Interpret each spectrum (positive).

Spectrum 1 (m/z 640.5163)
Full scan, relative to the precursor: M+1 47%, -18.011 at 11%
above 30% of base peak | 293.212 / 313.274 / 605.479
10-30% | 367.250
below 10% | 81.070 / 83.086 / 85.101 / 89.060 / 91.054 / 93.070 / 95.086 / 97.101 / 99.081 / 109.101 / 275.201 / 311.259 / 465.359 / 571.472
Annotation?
Ion formula probably C37H70NO7+. Estimated probability 0.88. It comes off at 276 s. CE 35.
Peak formulas, by exact mass: 605.479 C37H65O6+ loss of H2O + NH3; 465.359 C28H49O5+; 367.250 C21H35O5+; 313.274 C19H37O3+; 311.259 C19H35O3+; 293.212 C18H29O3+; 275.201 C18H27O2+; 109.101 C8H13+; 95.086 C7H11+; 81.070 C6H9+

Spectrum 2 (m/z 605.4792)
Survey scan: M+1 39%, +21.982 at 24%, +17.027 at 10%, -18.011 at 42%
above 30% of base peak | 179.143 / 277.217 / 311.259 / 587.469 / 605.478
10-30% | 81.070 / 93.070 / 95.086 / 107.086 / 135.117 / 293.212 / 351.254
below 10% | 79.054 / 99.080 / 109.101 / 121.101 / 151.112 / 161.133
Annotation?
Ion formula C37H65O6+; adduct and structure open. Class: Glycerolipids. Estimated probability 0.97. It comes off at 277 s. CE 35.
Peak formulas, by exact mass: 605.478 C37H65O6+ precursor; 587.469 C37H63O5+ loss of H2O; 351.254 C21H35O4+; 311.259 C19H35O3+; 293.212 C18H29O3+; 277.217 C18H29O2+; 179.143 C12H19O+; 161.133 C12H17+; 151.112 C10H15O+; 109.101 C8H13+; 107.086 C8H11+; 99.080 C6H11O+; 95.086 C7H11+; 93.070 C7H9+; 81.070 C6H9+; 79.054 C6H7+

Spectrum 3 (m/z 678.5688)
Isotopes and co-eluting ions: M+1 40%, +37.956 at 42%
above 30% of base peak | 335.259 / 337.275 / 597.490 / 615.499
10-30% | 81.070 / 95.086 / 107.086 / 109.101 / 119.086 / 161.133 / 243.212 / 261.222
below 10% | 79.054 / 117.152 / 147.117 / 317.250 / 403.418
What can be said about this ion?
Ion C41H76NO6+, likely [M+NH4]+ of C41H72O6; structure open. Class: Glycerolipids. Estimated probability 0.96. It comes off at 280 s. CE 35.
Peak formulas, by exact mass: 615.499 C39H67O5+ loss of C2H9NO; 597.490 C39H65O4+ loss of C2H11NO2; 337.275 C21H37O3+; 335.259 C21H35O3+; 261.222 C18H29O+; 161.133 C12H17+; 147.117 C11H15+; 119.086 C9H11+; 109.101 C8H13+; 107.086 C8H11+; 95.086 C7H11+; 81.070 C6H9+; 79.054 C6H7+

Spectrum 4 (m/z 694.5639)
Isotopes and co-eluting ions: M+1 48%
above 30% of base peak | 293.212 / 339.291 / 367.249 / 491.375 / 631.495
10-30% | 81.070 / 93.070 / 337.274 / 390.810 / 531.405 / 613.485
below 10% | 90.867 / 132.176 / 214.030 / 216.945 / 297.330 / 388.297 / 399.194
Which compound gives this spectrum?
C41H76NO7+ fits the precursor and fragments; [M+H]+ of C41H75NO7. Structure not assigned. It comes off at 280 s. CE 35.
Peak formulas, by exact mass: 631.495 C39H67O6+ loss of C2H9NO; 613.485 C39H65O5+ loss of C2H11NO2; 491.375 C30H51O5+; 367.249 C21H35O5+; 339.291 C21H39O3+; 337.274 C21H37O3+; 293.212 C18H29O3+; 93.070 C7H9+; 81.070 C6H9+

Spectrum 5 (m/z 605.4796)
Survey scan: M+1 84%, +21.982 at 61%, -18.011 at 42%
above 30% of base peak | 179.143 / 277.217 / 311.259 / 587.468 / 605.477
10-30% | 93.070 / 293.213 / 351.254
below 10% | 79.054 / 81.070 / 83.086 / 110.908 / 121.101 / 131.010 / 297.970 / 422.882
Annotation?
Ion formula C37H65O6+; adduct and structure open. Class: Glycerolipids. Estimated probability 0.97. It comes off at 281 s. CE 35.
Peak formulas, by exact mass: 605.477 C37H65O6+ precursor; 587.468 C37H63O5+ loss of H2O; 351.254 C21H35O4+; 311.259 C19H35O3+; 277.217 C18H29O2+; 179.143 C12H19O+; 93.070 C7H9+; 83.086 C6H11+; 81.070 C6H9+; 79.054 C6H7+

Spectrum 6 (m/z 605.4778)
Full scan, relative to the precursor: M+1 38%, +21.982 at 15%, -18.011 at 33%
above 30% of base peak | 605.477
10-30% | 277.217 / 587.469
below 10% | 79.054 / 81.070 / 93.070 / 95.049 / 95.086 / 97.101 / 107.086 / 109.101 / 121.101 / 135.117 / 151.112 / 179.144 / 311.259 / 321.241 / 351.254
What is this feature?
Ion formula C37H65O6+; adduct and structure open. Class: Glycerolipids. Estimated probability 0.97. It comes off at 287 s. CE 35.
Peak formulas, by exact mass: 605.477 C37H65O6+ precursor; 587.469 C37H63O5+ loss of H2O; 351.254 C21H35O4+; 321.241 C20H33O3+; 311.259 C19H35O3+; 277.217 C18H29O2+; 179.144 C12H19O+; 151.112 C10H15O+; 109.101 C8H13+; 107.086 C8H11+; 97.101 C7H13+; 95.086 C7H11+; 95.049 C6H7O+; 93.070 C7H9+; 81.070 C6H9+; 79.054 C6H7+

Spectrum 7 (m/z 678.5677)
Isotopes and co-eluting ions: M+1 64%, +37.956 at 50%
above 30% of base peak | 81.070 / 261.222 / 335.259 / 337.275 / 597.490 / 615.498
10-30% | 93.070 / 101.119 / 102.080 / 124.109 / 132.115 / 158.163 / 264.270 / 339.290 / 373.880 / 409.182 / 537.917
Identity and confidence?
Ion formula C41H76NO6+; adduct and structure open. Class: Glycerolipids. Estimated probability 0.97. It comes off at 287 s. CE 35.
Peak formulas, by exact mass: 615.498 C39H67O5+ loss of C2H9NO; 597.490 C39H65O4+ loss of C2H11NO2; 339.290 C21H39O3+; 337.275 C21H37O3+; 335.259 C21H35O3+; 264.270 C18H34N+; 261.222 C18H29O+; 93.070 C7H9+; 81.070 C6H9+

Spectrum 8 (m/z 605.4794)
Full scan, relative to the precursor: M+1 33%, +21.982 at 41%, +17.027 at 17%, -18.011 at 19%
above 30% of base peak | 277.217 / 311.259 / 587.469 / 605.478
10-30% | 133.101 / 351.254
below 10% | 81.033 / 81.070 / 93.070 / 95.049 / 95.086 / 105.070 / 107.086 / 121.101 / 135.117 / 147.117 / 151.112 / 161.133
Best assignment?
Ion formula C37H65O6+; adduct and structure open. Class: Glycerolipids. Estimated probability 0.97. It comes off at 293 s. CE 35.
Peak formulas, by exact mass: 605.478 C37H65O6+ precursor; 587.469 C37H63O5+ loss of H2O; 351.254 C21H35O4+; 311.259 C19H35O3+; 277.217 C18H29O2+; 161.133 C12H17+; 151.112 C10H15O+; 147.117 C11H15+; 133.101 C10H13+; 107.086 C8H11+; 105.070 C8H9+; 95.086 C7H11+; 95.049 C6H7O+; 93.070 C7H9+; 81.070 C6H9+; 81.033 C5H5O+

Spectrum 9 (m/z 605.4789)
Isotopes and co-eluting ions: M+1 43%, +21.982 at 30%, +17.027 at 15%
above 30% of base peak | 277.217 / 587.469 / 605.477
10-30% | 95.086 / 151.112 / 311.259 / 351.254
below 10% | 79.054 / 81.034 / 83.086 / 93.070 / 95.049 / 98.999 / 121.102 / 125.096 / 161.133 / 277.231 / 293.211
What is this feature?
Ion formula C37H65O6+; adduct and structure open. Class: Glycerolipids. Estimated probability 0.97. It comes off at 297 s. CE 35.
Peak formulas, by exact mass: 605.477 C37H65O6+ precursor; 587.469 C37H63O5+ loss of H2O; 351.254 C21H35O4+; 311.259 C19H35O3+; 293.211 C18H29O3+; 277.217 C18H29O2+; 161.133 C12H17+; 151.112 C10H15O+; 125.096 C8H13O+; 95.086 C7H11+; 95.049 C6H7O+; 93.070 C7H9+; 83.086 C6H11+; 81.034 C5H5O+; 79.054 C6H7+

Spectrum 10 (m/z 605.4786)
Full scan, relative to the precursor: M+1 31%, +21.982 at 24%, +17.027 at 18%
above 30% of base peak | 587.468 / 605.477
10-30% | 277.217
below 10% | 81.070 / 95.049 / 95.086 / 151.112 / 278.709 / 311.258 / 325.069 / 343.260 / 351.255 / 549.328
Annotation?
Ion formula C37H65O6+; adduct and structure open. Class: Glycerolipids. Estimated probability 0.97. It comes off at 300 s. CE 35.
Peak formulas, by exact mass: 605.477 C37H65O6+ precursor; 587.468 C37H63O5+ loss of H2O; 351.255 C21H35O4+; 311.258 C19H35O3+; 277.217 C18H29O2+; 151.112 C10H15O+; 95.086 C7H11+; 95.049 C6H7O+; 81.070 C6H9+

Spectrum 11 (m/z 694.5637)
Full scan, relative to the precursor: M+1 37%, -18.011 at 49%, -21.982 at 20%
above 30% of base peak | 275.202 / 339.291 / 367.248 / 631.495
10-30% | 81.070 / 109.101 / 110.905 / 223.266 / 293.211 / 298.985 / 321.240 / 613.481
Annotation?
Ion formula probably C41H76NO7+. This ion alone may not settle the call. Estimated probability 0.69. It comes off at 300 s. CE 35.
Peak formulas, by exact mass: 631.495 C39H67O6+ loss of C2H9NO; 613.481 C39H65O5+ loss of C2H11NO2; 367.248 C21H35O5+; 339.291 C21H39O3+; 293.211 C18H29O3+; 275.202 C18H27O2+; 109.101 C8H13+; 81.070 C6H9+

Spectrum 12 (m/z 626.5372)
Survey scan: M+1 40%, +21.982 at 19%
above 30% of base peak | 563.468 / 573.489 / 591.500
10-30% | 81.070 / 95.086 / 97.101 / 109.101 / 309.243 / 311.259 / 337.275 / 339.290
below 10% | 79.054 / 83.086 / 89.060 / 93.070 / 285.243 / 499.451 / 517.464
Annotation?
Ion formula C37H72NO6+; adduct and structure open. Estimated probability 0.98. It comes off at 302 s. CE 35.
Peak formulas, by exact mass: 591.500 C37H67O5+ loss of H2O + NH3; 573.489 C37H65O4+ loss of 2 H2O + NH3; 563.468 C35H63O5+ loss of C2H9NO; 517.464 C34H61O3+; 499.451 C34H59O2+; 339.290 C21H39O3+; 337.275 C21H37O3+; 311.259 C19H35O3+; 309.243 C19H33O3+; 285.243 C17H33O3+; 109.101 C8H13+; 97.101 C7H13+; 95.086 C7H11+; 93.070 C7H9+; 83.086 C6H11+; 81.070 C6H9+; 79.054 C6H7+

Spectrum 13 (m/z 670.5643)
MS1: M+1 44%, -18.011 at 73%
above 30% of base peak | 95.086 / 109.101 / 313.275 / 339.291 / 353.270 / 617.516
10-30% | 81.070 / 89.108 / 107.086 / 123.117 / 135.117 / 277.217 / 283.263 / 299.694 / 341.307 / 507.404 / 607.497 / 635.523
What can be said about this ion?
Ion formula C39H76NO7+; adduct and structure open. Estimated probability 0.95. It comes off at 309 s. CE 35.
Peak formulas, by exact mass: 635.523 C39H71O6+ loss of H2O + NH3; 617.516 C39H69O5+ loss of 2 H2O + NH3; 353.270 C21H37O4+; 341.307 C24H39N+•; 339.291 C21H39O3+; 313.275 C19H37O3+; 283.263 C18H35O2+; 277.217 C18H29O2+; 123.117 C9H15+; 109.101 C8H13+; 107.086 C8H11+; 95.086 C7H11+; 81.070 C6H9+

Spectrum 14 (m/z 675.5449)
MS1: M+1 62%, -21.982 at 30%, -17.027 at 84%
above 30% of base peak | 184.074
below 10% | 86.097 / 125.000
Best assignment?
Ion C37H76N2O6P+, likely [M+H]+ of C37H75N2O6P; structure open. Estimated probability 0.96. It comes off at 311 s. CE 35.
Peak formulas, by exact mass: 184.074 C5H15NO4P+; 125.000 C2H6O4P+; 86.097 C5H12N+

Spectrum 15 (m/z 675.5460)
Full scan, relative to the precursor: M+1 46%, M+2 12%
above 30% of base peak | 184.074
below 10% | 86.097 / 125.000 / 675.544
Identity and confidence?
Ion C37H76N2O6P+, likely [M+H]+ of C37H75N2O6P; structure open. Estimated probability 0.96. It comes off at 314 s. CE 35.
Peak formulas, by exact mass: 675.544 C37H76N2O6P+ precursor; 184.074 C5H15NO4P+; 125.000 C2H6O4P+; 86.097 C5H12N+

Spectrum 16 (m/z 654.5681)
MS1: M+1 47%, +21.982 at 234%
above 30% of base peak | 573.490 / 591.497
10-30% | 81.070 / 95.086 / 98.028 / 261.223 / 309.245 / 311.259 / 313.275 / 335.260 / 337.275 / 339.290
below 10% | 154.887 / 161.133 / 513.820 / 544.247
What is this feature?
Ion formula C39H76NO6+; adduct and structure open. Class: Glycerolipids. Estimated probability 0.95. It comes off at 317 s. CE 35.
Peak formulas, by exact mass: 591.497 C37H67O5+ loss of C2H9NO; 573.490 C37H65O4+ loss of C2H11NO2; 339.290 C21H39O3+; 337.275 C21H37O3+; 335.260 C21H35O3+; 313.275 C19H37O3+; 311.259 C19H35O3+; 309.245 C22H31N+•; 261.223 C18H29O+; 161.133 C12H17+; 95.086 C7H11+; 81.070 C6H9+

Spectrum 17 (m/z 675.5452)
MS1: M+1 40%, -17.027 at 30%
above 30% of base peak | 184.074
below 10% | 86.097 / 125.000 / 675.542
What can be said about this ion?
Ion C37H76N2O6P+, likely [M+H]+ of C37H75N2O6P; structure open. Estimated probability 0.96. It comes off at 320 s. CE 35.
Peak formulas, by exact mass: 675.542 C37H76N2O6P+ precursor; 184.074 C5H15NO4P+; 125.000 C2H6O4P+; 86.097 C5H12N+

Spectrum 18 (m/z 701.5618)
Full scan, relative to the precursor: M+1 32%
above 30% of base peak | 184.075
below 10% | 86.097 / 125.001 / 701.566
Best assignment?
Lipid SM 34:2;O2 (C39H77N2O6P, [M+H]+); chains and positions are not fixed. Estimated probability 0.97. It comes off at 321 s. CE 35.
Peak formulas, by exact mass: 701.566 C39H78N2O6P+ precursor; 184.075 C12H10NO+; 86.097 C5H12N+

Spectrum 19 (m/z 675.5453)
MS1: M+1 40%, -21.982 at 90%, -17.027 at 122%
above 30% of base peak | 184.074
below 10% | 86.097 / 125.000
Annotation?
Ion C37H76N2O6P+, likely [M+H]+ of C37H75N2O6P; structure open. Estimated probability 0.96. It comes off at 323 s. CE 35.
Peak formulas, by exact mass: 184.074 C5H15NO4P+; 125.000 C2H6O4P+; 86.097 C5H12N+

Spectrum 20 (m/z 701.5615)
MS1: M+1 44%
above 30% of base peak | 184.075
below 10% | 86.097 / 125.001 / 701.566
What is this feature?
Lipid SM 34:2;O2 (C39H77N2O6P, [M+H]+); chains and positions are not fixed. Estimated probability 0.97. It comes off at 327 s. CE 35.
Peak formulas, by exact mass: 701.566 C39H78N2O6P+ precursor; 184.075 C12H10NO+; 125.001 C2H6O4P+; 86.097 C5H12N+

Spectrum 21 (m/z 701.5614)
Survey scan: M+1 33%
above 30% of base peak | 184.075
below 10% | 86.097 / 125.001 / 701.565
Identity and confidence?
Lipid SM 34:2;O2 (C39H77N2O6P, [M+H]+); chains and positions are not fixed. Estimated probability 0.97. It comes off at 330 s. CE 35.
Peak formulas, by exact mass: 701.565 C39H78N2O6P+ precursor; 184.075 C12H10NO+; 86.097 C5H12N+

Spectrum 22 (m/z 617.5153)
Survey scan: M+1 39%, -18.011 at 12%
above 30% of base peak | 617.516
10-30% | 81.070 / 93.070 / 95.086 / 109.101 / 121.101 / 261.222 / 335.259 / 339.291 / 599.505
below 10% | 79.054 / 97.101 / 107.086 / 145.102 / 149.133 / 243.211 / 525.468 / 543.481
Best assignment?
Ion formula probably C39H69O5+. Estimated probability 0.70. It comes off at 331 s. CE 35.
Peak formulas, by exact mass: 617.516 C39H69O5+ precursor; 599.505 C39H67O4+ loss of H2O; 525.468 C36H61O2+ loss of C3H8O3; 339.291 C21H39O3+; 335.259 C21H35O3+; 261.222 C18H29O+; 243.211 C18H27+; 149.133 C11H17+; 145.102 C11H13+; 109.101 C8H13+; 107.086 C8H11+; 97.101 C7H13+; 95.086 C7H11+; 93.070 C7H9+; 81.070 C6H9+; 79.054 C6H7+

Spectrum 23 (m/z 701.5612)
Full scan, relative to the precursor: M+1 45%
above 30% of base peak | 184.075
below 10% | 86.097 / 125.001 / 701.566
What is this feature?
Lipid SM 34:2;O2 (C39H77N2O6P, [M+H]+); chains and positions are not fixed. Estimated probability 0.97. It comes off at 334 s. CE 35.
Peak formulas, by exact mass: 701.566 C39H78N2O6P+ precursor; 184.075 C12H10NO+; 125.001 C2H6O4P+; 86.097 C5H12N+

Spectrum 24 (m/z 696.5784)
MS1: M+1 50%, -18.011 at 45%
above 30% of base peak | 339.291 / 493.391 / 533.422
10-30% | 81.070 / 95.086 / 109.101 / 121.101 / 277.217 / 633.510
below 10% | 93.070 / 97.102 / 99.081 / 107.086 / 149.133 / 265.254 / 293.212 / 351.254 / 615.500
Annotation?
Ion formula probably C41H78NO7+. Estimated probability 0.70. It comes off at 334 s. CE 35.
Peak formulas, by exact mass: 633.510 C39H69O6+ loss of C2H9NO; 615.500 C39H67O5+ loss of C2H11NO2; 493.391 C30H53O5+; 351.254 C21H35O4+; 339.291 C21H39O3+; 293.212 C18H29O3+; 277.217 C18H29O2+; 265.254 C18H33O+; 149.133 C11H17+; 109.101 C8H13+; 107.086 C8H11+; 99.081 C6H11O+; 97.102 C7H13+; 95.086 C7H11+; 93.070 C7H9+; 81.070 C6H9+

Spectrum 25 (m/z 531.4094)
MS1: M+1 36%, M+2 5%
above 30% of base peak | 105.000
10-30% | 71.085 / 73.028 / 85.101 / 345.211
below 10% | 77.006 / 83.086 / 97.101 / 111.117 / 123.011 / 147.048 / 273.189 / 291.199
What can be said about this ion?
Ion formula C30H59O5S+; adduct and structure open. Class: Carboxylic acids and derivatives. Estimated probability 1.00. It comes off at 337 s. CE 35.
Peak formulas, by exact mass: 345.211 C18H33O4S+; 291.199 C15H31O3S+; 273.189 C15H29O2S+; 123.011 C3H7O3S+; 111.117 C8H15+; 105.000 C3H5O2S+; 97.101 C7H13+; 85.101 C6H13+; 77.006 C2H5OS+; 73.028 C3H5O2+; 71.085 C5H11+

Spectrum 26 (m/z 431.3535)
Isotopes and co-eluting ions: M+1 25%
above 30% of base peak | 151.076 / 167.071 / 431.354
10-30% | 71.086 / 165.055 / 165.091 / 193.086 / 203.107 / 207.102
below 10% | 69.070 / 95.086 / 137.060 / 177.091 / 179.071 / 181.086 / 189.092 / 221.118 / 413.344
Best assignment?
Ion formula C28H47O3+; adduct and structure open. Estimated probability 0.99. It comes off at 338 s. CE 35.
Peak formulas, by exact mass: 431.354 C28H47O3+ precursor; 221.118 C13H17O3+; 207.102 C12H15O3+; 203.107 C13H15O2+; 193.086 C11H13O3+; 189.092 C12H13O2+; 181.086 C10H13O3+; 179.071 C10H11O3+; 177.091 C11H13O2+; 167.071 C9H11O3+; 165.091 C10H13O2+; 165.055 C9H9O3+; 151.076 C9H11O2+; 137.060 C8H9O2+; 95.086 C7H11+; 71.086 C5H11+; 69.070 C5H9+

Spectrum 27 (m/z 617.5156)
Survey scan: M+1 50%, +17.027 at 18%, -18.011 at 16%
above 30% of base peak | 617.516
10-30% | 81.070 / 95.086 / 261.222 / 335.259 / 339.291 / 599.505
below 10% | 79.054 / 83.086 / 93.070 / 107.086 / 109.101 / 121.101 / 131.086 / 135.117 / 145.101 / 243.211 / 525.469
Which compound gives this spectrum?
Ion formula probably C39H69O5+. Estimated probability 0.70. It comes off at 338 s. CE 35.
Peak formulas, by exact mass: 617.516 C39H69O5+ precursor; 599.505 C39H67O4+ loss of H2O; 525.469 C36H61O2+ loss of C3H8O3; 339.291 C21H39O3+; 335.259 C21H35O3+; 261.222 C18H29O+; 243.211 C18H27+; 145.101 C11H13+; 131.086 C10H11+; 109.101 C8H13+; 107.086 C8H11+; 95.086 C7H11+; 93.070 C7H9+; 83.086 C6H11+; 81.070 C6H9+; 79.054 C6H7+

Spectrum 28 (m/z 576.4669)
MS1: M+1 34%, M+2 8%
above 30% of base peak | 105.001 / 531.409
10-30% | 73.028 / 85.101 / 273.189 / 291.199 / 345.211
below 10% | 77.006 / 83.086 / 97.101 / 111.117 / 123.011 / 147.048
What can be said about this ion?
Ion formula C32H66NO5S+; adduct and structure open. Class: Carboxylic acids and derivatives. Estimated probability 0.96. It comes off at 338 s. CE 35.
Peak formulas, by exact mass: 531.409 C30H59O5S+ loss of C2H7N; 291.199 C15H31O3S+; 273.189 C15H29O2S+; 123.011 C3H7O3S+; 111.117 C8H15+; 105.001 C3H5O2S+; 97.101 C7H13+; 85.101 C6H13+; 77.006 C2H5OS+; 73.028 C3H5O2+

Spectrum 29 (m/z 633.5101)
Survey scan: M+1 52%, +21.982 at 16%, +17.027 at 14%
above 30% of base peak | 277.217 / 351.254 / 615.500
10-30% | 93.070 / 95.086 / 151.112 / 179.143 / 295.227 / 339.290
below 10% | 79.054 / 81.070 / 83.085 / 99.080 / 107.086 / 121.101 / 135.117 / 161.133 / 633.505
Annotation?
Ion formula C39H69O6+; adduct and structure open. Class: Glycerolipids. Estimated probability 0.99. It comes off at 338 s. CE 35.
Peak formulas, by exact mass: 633.505 C39H69O6+ precursor; 615.500 C39H67O5+ loss of H2O; 351.254 C21H35O4+; 339.290 C21H39O3+; 295.227 C18H31O3+; 277.217 C18H29O2+; 179.143 C12H19O+; 161.133 C12H17+; 151.112 C10H15O+; 107.086 C8H11+; 99.080 C6H11O+; 95.086 C7H11+; 93.070 C7H9+; 83.085 C6H11+; 81.070 C6H9+; 79.054 C6H7+

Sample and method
Sample origin: Homo sapiens
Acquired on: Obitrap ID-X Tribrid
Material: tibial bone
Method: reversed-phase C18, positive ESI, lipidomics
Clinical group: deceased body donor
Decomposition stage: Fresh
Time: 2-10 days (fresh, pre-placement)
Dataset: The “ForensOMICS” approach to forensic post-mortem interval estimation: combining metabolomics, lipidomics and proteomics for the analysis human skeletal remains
